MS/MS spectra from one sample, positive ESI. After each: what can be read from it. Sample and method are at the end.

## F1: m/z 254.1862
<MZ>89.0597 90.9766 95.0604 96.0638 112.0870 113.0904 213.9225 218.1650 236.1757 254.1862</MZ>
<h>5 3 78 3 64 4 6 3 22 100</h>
<ann>"" "" "C5H7N2+" "" "C5H10N3+" "" "" "C13H20N3+ (2 H2O lost)" "C13H22N3O+ (H2O lost)" "C13H24N3O2+ (precursor)"</ann>
Result: C13H24N3O2+; most likely C13H23N3O2 as [M+H]+. No structure assigned. Likely class: Fatty Acyls. Confidence 0.98. RT 1.3 min.
Structure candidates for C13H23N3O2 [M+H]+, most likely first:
  CCCCCC(O)CC(=O)NCCc1cnc[nH]1 (in silico), p=13%
  something else, p=87%

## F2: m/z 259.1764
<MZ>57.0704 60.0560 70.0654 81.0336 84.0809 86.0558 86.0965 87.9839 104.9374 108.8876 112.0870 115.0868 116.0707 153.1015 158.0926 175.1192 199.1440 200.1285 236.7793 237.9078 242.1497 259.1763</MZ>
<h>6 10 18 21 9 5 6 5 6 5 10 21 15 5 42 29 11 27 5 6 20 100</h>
<ann>"C4H9+" "" "C4H8N+" "C5H5O+" "C5H10N+" "" "C5H12N+" "" "" "" "C5H10N3+" "C5H11N2O+" "C5H10NO2+" "C8H13N2O+" "C6H12N3O2+" "C6H15N4O2+ (C5H8O lost)" "C10H19N2O2+ (CH4N2O lost)" "C10H18NO3+ (CH5N3 lost)" "" "" "C11H20N3O3+ (NH3 lost)" "C11H23N4O3+ (precursor)"</ann>
Result: C11H23N4O3+; most likely C11H22N4O3 as [M+H]+. No structure assigned. Likely class: Carboxylic acids and derivatives. Confidence 0.98. RT 0.8 min.
Structure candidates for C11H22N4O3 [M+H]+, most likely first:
  Arg-C5:0, CCCCC(=O)NC(CCCNC(=N)N)C(=O)O (in silico), p=11%
  CC(C)CC(=O)NC(CCCNC(=N)N)C(=O)O (in silico), p=9%
  something else, p=80%

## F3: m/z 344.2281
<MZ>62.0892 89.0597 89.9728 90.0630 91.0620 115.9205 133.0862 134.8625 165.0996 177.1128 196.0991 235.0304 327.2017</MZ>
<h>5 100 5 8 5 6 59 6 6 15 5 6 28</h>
<ann>"" "C4H9O2+ (piece *CCOCCO)" "" "" "" "" "C6H13O3+ (piece *CCOCCOCCO)" "" "" "C8H17O4+ (piece *CCOCCOCCOCCO)" "" "" "C14H31O8+ (NH3 lost)"</ann>
Result: C14H30O8, seen as [M+NH4]+; assigned to heptaethylene glycol, OCCOCCOCCOCCOCCOCCOCCO. Likely class: Organooxygen compounds. Confidence 0.94. RT 2.0 min.
Structure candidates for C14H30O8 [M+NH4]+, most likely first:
  heptaethylene glycol, OCCOCCOCCOCCOCCOCCOCCO, p=94%
  something else, p=6%

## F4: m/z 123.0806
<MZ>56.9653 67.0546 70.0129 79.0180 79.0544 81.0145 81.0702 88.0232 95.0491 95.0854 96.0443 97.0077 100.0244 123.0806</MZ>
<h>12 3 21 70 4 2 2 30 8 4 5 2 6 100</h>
<ann>"" "C5H7+ (C3H4O lost)" "" "C5H3O+ (C3H8 lost)" "C6H7+ (C2H4O lost)" "" "" "" "C6H7O+ (C2H4 lost)" "C7H11+ (CO lost)" "" "" "" "C8H11O+ (precursor)"</ann>
Result: C8H11O+; most likely C8H10O as [M+H]+. No structure assigned. Confidence 0.98. RT 1.6 min.

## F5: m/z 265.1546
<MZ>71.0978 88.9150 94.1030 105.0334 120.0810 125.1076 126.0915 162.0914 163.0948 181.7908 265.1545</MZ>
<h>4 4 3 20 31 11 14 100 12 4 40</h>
<ann>"" "" "" "C7H5O+" "C8H10N+" "C7H13N2+" "C7H12NO+" "C10H12NO+" "" "" "C14H21N2O3+ (precursor)"</ann>
Result: C14H21N2O3+; most likely C14H20N2O3 as [M+H]+. No structure assigned. Confidence 0.95. RT 1.5 min.

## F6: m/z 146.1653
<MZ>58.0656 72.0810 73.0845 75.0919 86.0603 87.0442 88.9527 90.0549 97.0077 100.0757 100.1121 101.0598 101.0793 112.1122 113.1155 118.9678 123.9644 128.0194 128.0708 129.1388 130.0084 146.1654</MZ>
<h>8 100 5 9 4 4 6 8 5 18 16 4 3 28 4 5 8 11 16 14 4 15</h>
<ann>"C3H8N+ (C4H12N2 lost)" "C4H10N+ (piece *CCCCN)" "" "C3H11N2+ (C4H9N lost)" "" "" "" "" "" "" "C6H14N+ (CH6N2 lost)" "" "" "" "" "" "" "" "" "C7H17N2+ (NH3 lost)" "" "C7H20N3+ (precursor)"</ann>
Result: C7H19N3, seen as [M+H]+; assigned to spermidine, NCCCCNCCCN. Likely class: Organonitrogen compounds. Confidence 0.91. RT 0.5 min.
Structure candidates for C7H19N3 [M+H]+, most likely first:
  spermidine, NCCCCNCCCN, p=91%
  something else, p=9%

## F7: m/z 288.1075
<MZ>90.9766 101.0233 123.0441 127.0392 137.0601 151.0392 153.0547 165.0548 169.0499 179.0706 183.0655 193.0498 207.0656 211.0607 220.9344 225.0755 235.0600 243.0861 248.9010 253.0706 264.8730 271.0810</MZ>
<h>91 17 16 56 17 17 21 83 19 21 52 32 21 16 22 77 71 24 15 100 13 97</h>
<ann>"" "C4H5O3+" "C7H7O2+" "C6H7O3+" "C8H9O2+" "C8H7O3+" "C8H9O3+" "C9H9O3+" "C8H9O4+" "C10H11O3+" "C9H11O4+" "C10H9O4+ (C2H9NO3 lost)" "C11H11O4+ (CH7NO3 lost)" "C10H11O5+ (C2H7NO2 lost)" "" "C11H13O5+ (CH5NO2 lost)" "C12H11O5+ (2 H2O + NH3 lost)" "C11H15O6+ (CH3NO lost)" "" "C12H13O6+ (H2O + NH3 lost)" "" "C12H15O7+ (NH3 lost)"</ann>
Result: C12H18NO7+; most likely C12H14O7 as [M+NH4]+. No structure assigned. Confidence 0.94. RT 0.6 min.

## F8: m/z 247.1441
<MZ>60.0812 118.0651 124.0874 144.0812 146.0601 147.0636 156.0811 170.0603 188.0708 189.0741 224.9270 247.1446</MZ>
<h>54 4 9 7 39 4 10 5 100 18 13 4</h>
<ann>"C3H10N+ protonated trimethylamine" "C8H8N+ (piece *c1c[nH]c2ccccc12)" "" "C10H10N+" "C9H8NO+" "" "C11H10N+ (C3H9NO2 lost)" "C11H8NO+ (C3H11NO lost)" "C11H10NO2+ (C3H9N lost)" "" "" "C14H19N2O2+ (precursor)"</ann>
Result: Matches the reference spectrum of Hypaphorine. Formula C14H18N2O2, ion [M+H]+, structure C[N+](C)(C)C(Cc1c[nH]c2ccccc12)C(=O)[O-]. Compound class: Organic acids and derivatives / Carboxylic acids and derivatives. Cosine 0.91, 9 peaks. RT 1.7 min.

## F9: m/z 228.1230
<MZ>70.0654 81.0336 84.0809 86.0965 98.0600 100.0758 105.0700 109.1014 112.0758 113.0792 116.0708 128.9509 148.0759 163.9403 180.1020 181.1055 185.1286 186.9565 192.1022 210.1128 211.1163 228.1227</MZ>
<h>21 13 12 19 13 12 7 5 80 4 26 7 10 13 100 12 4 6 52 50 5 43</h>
<ann>"C4H8N+" "C5H5O+" "C5H10N+" "C5H12N+" "C5H8NO+" "C5H10NO+" "C8H9+" "C8H13+" "C6H10NO+" "" "C5H10NO2+" "" "C9H10NO+ (C2H8O3 lost)" "" "C10H14NO2+ (CH4O2 lost)" "" "" "" "C11H14NO2+ (2 H2O lost)" "C11H16NO3+ (H2O lost)" "" "C11H18NO4+ (precursor)"</ann>
Result: Ion formula C11H18NO4+; adduct and structure open. Confidence 0.99. RT 0.7 min.

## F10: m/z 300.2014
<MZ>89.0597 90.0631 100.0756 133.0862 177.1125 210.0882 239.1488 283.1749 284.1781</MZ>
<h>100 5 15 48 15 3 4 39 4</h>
<ann>"C4H9O2+ (piece *CCOCCO)" "" "" "C6H13O3+ (piece *CCOCCOCCO)" "" "" "" "C12H27O7+ (NH3 lost)" ""</ann>
Result: C12H26O7, seen as [M+NH4]+; assigned to Hexaethylene glycol, OCCOCCOCCOCCOCCOCCO. Likely class: Organooxygen compounds. Confidence 0.93. RT 1.8 min.
Structure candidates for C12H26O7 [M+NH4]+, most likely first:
  Hexaethylene glycol, OCCOCCOCCOCCOCCOCCO, p=93%
  something else, p=7%

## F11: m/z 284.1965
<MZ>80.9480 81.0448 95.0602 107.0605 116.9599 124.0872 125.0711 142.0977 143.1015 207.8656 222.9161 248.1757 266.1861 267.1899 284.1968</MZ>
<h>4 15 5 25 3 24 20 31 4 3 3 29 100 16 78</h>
<ann>"" "C4H5N2+" "C5H7N2+" "C6H7N2+" "" "C6H10N3+" "C6H9N2O+" "C6H12N3O+" "" "" "" "C14H22N3O+ (2 H2O lost)" "C14H24N3O2+ (H2O lost)" "" "C14H26N3O3+ (precursor)"</ann>
Result: C14H26N3O3+; most likely C14H25N3O3 as [M+H]+. No structure assigned. Confidence 0.98. RT 0.7 min.
Structure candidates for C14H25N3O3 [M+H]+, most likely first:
  CCCCCC(O)CC(=O)NC(CO)Cc1cnc[nH]1 (in silico), p=7%
  CCC(O)CCCCC(=O)NC(CO)Cc1cnc[nH]1 (in silico), p=3%
  O=C(CCCCCCCO)NC(CO)Cc1cnc[nH]1 (in silico), p=3%
  something else, p=87%

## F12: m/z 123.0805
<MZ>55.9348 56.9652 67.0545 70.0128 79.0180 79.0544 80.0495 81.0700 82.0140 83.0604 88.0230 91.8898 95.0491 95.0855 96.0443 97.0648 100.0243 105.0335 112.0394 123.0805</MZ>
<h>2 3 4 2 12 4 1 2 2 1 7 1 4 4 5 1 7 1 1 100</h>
<ann>"" "" "C5H7+ (C3H4O lost)" "" "C5H3O+ (C3H8 lost)" "C6H7+ (C2H4O lost)" "" "C6H9+ (C2H2O lost)" "" "" "" "" "C6H7O+ (C2H4 lost)" "C7H11+ (CO lost)" "" "C6H9O+ (C2H2 lost)" "" "" "" "C8H11O+ (precursor)"</ann>
Result: C8H11O+; most likely C8H10O as [M+H]+. No structure assigned. Confidence 0.95. RT 1.9 min.

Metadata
Sample origin: Homo sapiens
Mass spectrometer: Q Exactive
Study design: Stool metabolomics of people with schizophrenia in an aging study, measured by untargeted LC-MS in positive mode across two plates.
Method: positive mode, Q Exactive
Material: stool
Clinical group: schizophrenia
Title: Schizophrenia and aging study
Accession: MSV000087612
